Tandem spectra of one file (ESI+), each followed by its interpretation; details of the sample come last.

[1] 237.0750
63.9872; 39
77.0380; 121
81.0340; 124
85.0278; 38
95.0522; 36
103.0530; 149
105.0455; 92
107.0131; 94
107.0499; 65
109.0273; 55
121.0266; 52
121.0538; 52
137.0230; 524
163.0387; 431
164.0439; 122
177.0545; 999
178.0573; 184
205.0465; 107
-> C12H13O5+; most likely C12H12O5 as [M+H]+. No structure assigned. Confidence 0.96. Observed at 2.7 min.
Assigned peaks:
  77.0380 = C6H5+
  81.0340 = C5H5O+
  103.0530 = C8H7+
  107.0499 = C7H7O+
  109.0273 = C6H5O2+
  137.0230 = C7H5O3+
  163.0387 = C9H7O3+
  177.0545 = C10H9O3+

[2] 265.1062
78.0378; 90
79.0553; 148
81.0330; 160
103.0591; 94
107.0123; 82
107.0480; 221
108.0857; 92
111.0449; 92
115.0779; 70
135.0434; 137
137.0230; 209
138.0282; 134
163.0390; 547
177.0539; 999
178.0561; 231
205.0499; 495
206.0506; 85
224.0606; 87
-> C14H17O5+; most likely C14H16O5 as [M+H]+. No structure assigned. Confidence 0.94. Observed at 3.0 min.
Assigned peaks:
  79.0553 = C6H7+
  81.0330 = C5H5O+
  107.0480 = C7H7O+
  111.0449 = C6H7O2+
  135.0434 = C8H7O2+
  137.0230 = C7H5O3+
  163.0390 = C9H7O3+
  177.0539 = C10H9O3+
  205.0499 = C11H9O4+

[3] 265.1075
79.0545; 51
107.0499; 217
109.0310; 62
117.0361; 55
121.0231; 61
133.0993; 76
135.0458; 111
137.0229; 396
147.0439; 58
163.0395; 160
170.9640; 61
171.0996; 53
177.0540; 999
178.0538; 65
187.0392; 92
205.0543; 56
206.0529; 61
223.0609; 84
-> C14H17O5+; most likely C14H16O5 as [M+H]+. No structure assigned. Confidence 0.94. Observed at 3.0 min.
Assigned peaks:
  79.0545 = C6H7+
  107.0499 = C7H7O+
  137.0229 = C7H5O3+
  147.0439 = C9H7O2+
  163.0395 = C9H7O3+
  177.0540 = C10H9O3+
  187.0392 = C11H7O3+
  223.0609 = C11H11O5+

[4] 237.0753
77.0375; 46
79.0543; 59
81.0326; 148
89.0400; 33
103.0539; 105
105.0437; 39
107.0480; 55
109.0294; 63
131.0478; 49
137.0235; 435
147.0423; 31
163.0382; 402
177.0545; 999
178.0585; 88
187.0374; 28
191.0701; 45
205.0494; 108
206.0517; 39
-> C12H13O5+; most likely C12H12O5 as [M+H]+. No structure assigned. Confidence 0.96. Observed at 2.7 min.
Assigned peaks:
  77.0375 = C6H5+
  79.0543 = C6H7+
  81.0326 = C5H5O+
  103.0539 = C8H7+
  107.0480 = C7H7O+
  109.0294 = C6H5O2+
  131.0478 = C9H7O+
  137.0235 = C7H5O3+
  163.0382 = C9H7O3+
  177.0545 = C10H9O3+
  191.0701 = C11H11O3+
  205.0494 = C11H9O4+

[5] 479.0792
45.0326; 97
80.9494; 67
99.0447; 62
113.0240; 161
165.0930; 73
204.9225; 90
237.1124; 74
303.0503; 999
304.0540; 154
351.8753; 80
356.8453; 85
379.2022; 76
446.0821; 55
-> The ion is C21H19O13+. Class: Flavonoids. Confidence 0.99. Observed at 2.9 min.
Assigned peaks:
  45.0326 = C2H5O+
  99.0447 = C5H7O2+
  113.0240 = C5H5O3+
  303.0503 = C15H11O7+
Candidates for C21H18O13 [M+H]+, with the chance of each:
  Quercetin-3-O-glucuronide, O=C(O)C1OC(Oc2c(-c3ccc(O)c(O)c3)oc3cc(O)cc(O)c3c2=O)C(O)C(O)C1O 13%
  quercetin-3'-glucuronide, O=C(O)C1OC(Oc2cc(-c3oc4cc(O)cc(O)c4c(=O)c3O)ccc2O)C(O)C(O)C1O 4%
  other 83%

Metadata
Species: Nepenthes x ventrata
Acquired on: Bruker Daltonics maXis series
Material: leaf blade
Extract: non-polar (MTBE)
Time: 72 h
Treatment: fed Drosophila melanogaster
Method: diluted 1:10 injection, positive mode
Dataset: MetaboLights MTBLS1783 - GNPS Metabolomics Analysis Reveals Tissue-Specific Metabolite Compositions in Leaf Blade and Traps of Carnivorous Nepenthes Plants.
Keywords: GNPS Metabolomics MetaboLights
Accession: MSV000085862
